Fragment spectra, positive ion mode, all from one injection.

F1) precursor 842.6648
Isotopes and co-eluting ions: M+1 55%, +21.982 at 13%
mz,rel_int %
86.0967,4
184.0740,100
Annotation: Ion C48H93NO8P+, likely [M+H]+ of C48H92NO8P; structure open. Elutes at 15.8 min. Energy setting: 27.5.
Fragment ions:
  184.0740 = C5H15NO4P+

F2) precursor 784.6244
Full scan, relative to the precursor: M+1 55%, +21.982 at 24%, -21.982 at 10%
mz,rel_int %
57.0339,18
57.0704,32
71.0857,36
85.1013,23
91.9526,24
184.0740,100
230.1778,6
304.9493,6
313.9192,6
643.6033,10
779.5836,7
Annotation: Formula only (level 4): ion C45H87NO7P+; adduct uncertain. Elutes at 15.8 min. Energy setting: 27.5.
Fragment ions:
  643.6033 = C43H79O3+
  184.0740 = C5H15NO4P+
  85.1013 = C6H13+
  71.0857 = C5H11+
  57.0704 = C4H9+
  57.0339 = C3H5O+

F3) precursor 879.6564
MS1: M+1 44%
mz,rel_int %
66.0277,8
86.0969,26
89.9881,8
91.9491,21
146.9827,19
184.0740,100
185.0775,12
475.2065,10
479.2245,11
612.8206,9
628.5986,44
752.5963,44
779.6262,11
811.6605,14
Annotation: Lipid PC 42:6 (C50H88NO8P, [M+NH4]+); chains and positions are not fixed. Elutes at 15.8 min. Energy setting: 27.5.
Fragment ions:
  752.5963 = C44H83NO6P+
  184.0740 = C5H15NO4P+
  86.0969 = C5H12N+

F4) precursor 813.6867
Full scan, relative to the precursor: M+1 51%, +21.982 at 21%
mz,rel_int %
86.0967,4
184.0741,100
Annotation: Ion C47H94N2O6P+, likely [M+H]+ of C47H93N2O6P; structure open. Elutes at 15.9 min. Energy setting: 27.5.
Fragment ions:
  184.0741 = C5H15NO4P+
  86.0967 = C5H12N+

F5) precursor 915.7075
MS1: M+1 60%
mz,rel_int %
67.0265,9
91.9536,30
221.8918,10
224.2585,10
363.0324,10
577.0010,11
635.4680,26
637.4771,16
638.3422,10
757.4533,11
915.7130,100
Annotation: No annotation. Elutes at 15.9 min. Energy setting: 27.5.

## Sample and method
Organism or sample type: Mus musculus
Instrument: Thermo Q Exactive Orbitrap
This injection: material: blood plasma; medium: control diet; treatment: dimethyl fumarate; sample source: Plasma; chromatography: Reversed phase; Thermo Acclaim C30 (150 x 2.1mm,3um); diet: ctrl
Dataset: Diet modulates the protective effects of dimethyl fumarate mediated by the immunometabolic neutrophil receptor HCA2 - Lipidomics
